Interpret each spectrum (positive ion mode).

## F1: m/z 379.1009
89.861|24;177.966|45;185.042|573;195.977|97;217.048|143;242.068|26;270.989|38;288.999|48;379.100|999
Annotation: Likely formula C16H20O9 ([M+Na]+, ion C16H20NaO9+). Eluted at 1.9 min.
Candidates for C16H20O9 [M+Na]+, with the chance of each: 13% Feruloyl Hexoside, COc1cc(C=CC(=O)OC2OC(CO)C(O)C(O)C2O)ccc1O | 9% COc1cc(C=CC(=O)O)ccc1OC1OC(CO)C(O)C(O)C1O | 4% COc1ccc(C=CC(=O)OC2OC(CO)C(O)C(O)C2O)cc1O | 4% COc1ccc(C=CC(=O)O)cc1OC1OC(CO)C(O)C(O)C1O | 70% other
Peak assignments: 185.042: C6H10NaO5+ | 217.048: C10H10NaO4+ | 379.100: C16H20NaO9+ (precursor)

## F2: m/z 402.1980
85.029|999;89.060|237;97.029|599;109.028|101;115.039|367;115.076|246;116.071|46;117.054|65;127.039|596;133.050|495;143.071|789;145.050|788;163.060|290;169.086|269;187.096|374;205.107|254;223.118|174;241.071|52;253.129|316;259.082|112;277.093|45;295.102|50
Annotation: Likely formula C15H28O11 ([M+NH4]+, ion C15H32NO11+). Eluted at 0.5 min.
Peak assignments: 85.029: C4H5O2+ | 89.060: C4H9O2+ | 97.029: C5H5O2+ | 109.028: C6H5O2+ | 115.039: C5H7O3+ | 115.076: C6H11O2+ | 117.054: C5H9O3+ | 127.039: C6H7O3+ | 133.050: C5H9O4+ | 143.071: C7H11O3+ | 145.050: C6H9O4+ | 163.060: C6H11O5+ | 169.086: C9H13O3+ | 187.096: C9H15O4+ | 205.107: C9H17O5+ | 223.118: C9H19O6+ | 253.129: C10H21O7+

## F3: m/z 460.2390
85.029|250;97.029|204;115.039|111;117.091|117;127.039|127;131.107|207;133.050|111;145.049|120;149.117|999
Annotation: Likely formula C18H34O12 ([M+NH4]+, ion C18H38NO12+). Eluted at 1.7 min.
Peak assignments: 85.029: C4H5O2+ | 97.029: C5H5O2+ | 115.039: C5H7O3+ | 117.091: C6H13O2+ | 127.039: C6H7O3+ | 131.107: C7H15O2+ | 133.050: C5H9O4+ | 145.049: C6H9O4+ | 149.117: C7H17O3+

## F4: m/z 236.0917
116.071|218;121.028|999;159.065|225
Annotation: Likely formula C12H13NO4 ([M+H]+, ion C12H14NO4+). Eluted at 2.1 min.
Peak assignments: 116.071: C5H10NO2+ | 121.028: C7H5O2+ | 159.065: C7H11O4+ (loss of C5H3N)

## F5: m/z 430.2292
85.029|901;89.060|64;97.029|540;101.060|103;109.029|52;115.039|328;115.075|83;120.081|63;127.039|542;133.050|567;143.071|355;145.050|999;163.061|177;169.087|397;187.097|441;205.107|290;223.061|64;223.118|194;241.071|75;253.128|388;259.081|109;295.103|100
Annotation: Likely formula C17H32O11 ([M+NH4]+, ion C17H36NO11+). Eluted at 0.5 min.
Peak assignments: 85.029: C4H5O2+ | 89.060: C4H9O2+ | 97.029: C5H5O2+ | 101.060: C5H9O2+ | 109.029: C6H5O2+ | 115.039: C5H7O3+ | 115.075: C6H11O2+ | 127.039: C6H7O3+ | 133.050: C5H9O4+ | 143.071: C7H11O3+ | 145.050: C6H9O4+ | 163.061: C6H11O5+ | 169.087: C9H13O3+ | 187.097: C9H15O4+ | 205.107: C9H17O5+ | 223.061: C11H11O5+ | 223.118: C9H19O6+ | 253.128: C10H21O7+

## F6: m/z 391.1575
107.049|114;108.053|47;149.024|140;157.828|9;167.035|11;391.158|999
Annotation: Likely formula C15H28O10 ([M+Na]+, ion C15H28NaO10+). Another ion of the same compound would help confirm this. Eluted at 1.5 min.
Peak assignments: 107.049: C7H7O+ | 149.024: C8H5O3+ | 167.035: C8H7O4+ | 391.158: C15H28NaO10+ (precursor)

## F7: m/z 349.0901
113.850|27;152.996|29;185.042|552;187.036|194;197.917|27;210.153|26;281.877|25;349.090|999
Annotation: Likely formula C15H18O8 ([M+Na]+, ion C15H18NaO8+). Eluted at 1.7 min.
Candidates for C15H18O8 [M+Na]+, with the chance of each: 4% O=C(C=Cc1ccccc1O)OC1OC(CO)C(O)C(O)C1O | 3% O=C(O)C=Cc1ccccc1OC1OC(CO)C(O)C(O)C1O | 3% Coumaroyl Hexoside, O=C(C=Cc1ccc(O)cc1)OC1OC(CO)C(O)C(O)C1O | 90% other
Peak assignments: 185.042: C6H10NaO5+ | 187.036: C9H8NaO3+ | 349.090: C15H18NaO8+ (precursor)

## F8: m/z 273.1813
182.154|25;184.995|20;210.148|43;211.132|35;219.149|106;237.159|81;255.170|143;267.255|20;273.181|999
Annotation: Ion formula C13H25N2O4+; adduct and structure open. Eluted at 2.1 min.
Peak assignments: 182.154: C11H20NO+ (loss of C2H5NO3) | 210.148: C12H20NO2+ (loss of CH5NO2) | 211.132: C12H19O3+ (loss of CH6N2O) | 219.149: C13H19N2O+ (loss of 3 H2O) | 237.159: C13H21N2O2+ (loss of 2 H2O) | 255.170: C13H23N2O3+ (loss of H2O) | 273.181: C13H25N2O4+ (precursor)

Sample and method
Species: Cucumis melo
Instrument: Q Exactive
Study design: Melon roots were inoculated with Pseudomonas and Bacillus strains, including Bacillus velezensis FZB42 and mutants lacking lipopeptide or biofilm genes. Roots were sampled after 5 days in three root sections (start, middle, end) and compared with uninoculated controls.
Treatment: uninoculated control
Time: 5 days
Material: root, end section
Project: bacterized roots
Keywords: Bacterized melon roots
